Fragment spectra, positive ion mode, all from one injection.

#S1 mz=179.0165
high (> 50 %)	101.0028 [C2H6NaOS+ (loss of C2H6OS)]
low (≤ 15 %)	84.9605, 100.9326, 102.0066, 119.0103, 119.0473, 132.0010, 133.0260, 133.9755, 134.8396, 134.9559, 139.9644, 150.9979, 152.9683, 168.9342, 179.0167 [C4H12NaO2S2+ precursor]
Assignment: The ion is C4H12NaO2S2+. This ion alone may not settle the call. Elutes at 19 s.

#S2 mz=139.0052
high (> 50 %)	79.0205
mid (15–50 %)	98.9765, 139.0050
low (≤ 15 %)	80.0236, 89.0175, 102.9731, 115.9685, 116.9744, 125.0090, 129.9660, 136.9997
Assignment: No confident match or formula. Elutes at 63 s.

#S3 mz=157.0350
high (> 50 %)	79.0215 [C2H7OS+ (loss of C2H6OS)]
mid (15–50 %)	157.0322
low (≤ 15 %)	98.9723, 106.9902, 116.9742, 125.0016, 130.9415, 134.0290, 146.0296, 150.9676
Assignment: The ion is C4H13O2S2+. Elutes at 83 s.

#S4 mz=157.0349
high (> 50 %)	79.0206 [C2H7OS+ (loss of C2H6OS)]
low (≤ 15 %)	78.9899, 82.0200, 88.9685, 98.1055, 98.9715, 106.9958, 116.9845, 125.0050, 133.9801, 134.9945, 152.9551, 155.0134
Assignment: The ion is C4H13O2S2+. Elutes at 85 s.

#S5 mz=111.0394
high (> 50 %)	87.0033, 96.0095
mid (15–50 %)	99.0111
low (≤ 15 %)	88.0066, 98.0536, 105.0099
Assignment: Unassigned. Elutes at 114 s.

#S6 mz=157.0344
high (> 50 %)	79.0212 [C2H7OS+ (loss of C2H6OS)]
mid (15–50 %)	106.9888
low (≤ 15 %)	125.0001, 143.9830, 146.0009
Assignment: The ion is C4H13O2S2+. Elutes at 153 s.

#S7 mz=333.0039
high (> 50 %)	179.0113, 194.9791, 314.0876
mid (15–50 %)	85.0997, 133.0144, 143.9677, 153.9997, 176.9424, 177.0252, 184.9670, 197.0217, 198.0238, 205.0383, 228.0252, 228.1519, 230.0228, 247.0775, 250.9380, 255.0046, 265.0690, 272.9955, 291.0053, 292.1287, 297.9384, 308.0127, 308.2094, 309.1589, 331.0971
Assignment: No confident match or formula. Elutes at 169 s.

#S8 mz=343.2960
high (> 50 %)	240.2300 [C15H30NO+]
mid (15–50 %)	241.2354, 343.2941 [C19H39N2O3+ precursor]
low (≤ 15 %)	100.1226, 150.1293, 158.9906, 159.0135, 168.9655, 242.2368, 247.2386 [C13H31N2O2+ (loss of C6H8O)], 254.8860, 257.0748, 281.2560 [C17H33N2O+ (loss of C2H6O2)], 292.1941, 303.1456, 303.9398, 313.1213, 327.1924, 341.0631
Assignment: The ion is C19H39N2O3+. Elutes at 186 s.

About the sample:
MS platform: maXis
Run type: blank
Title: CalTech murine model autism study
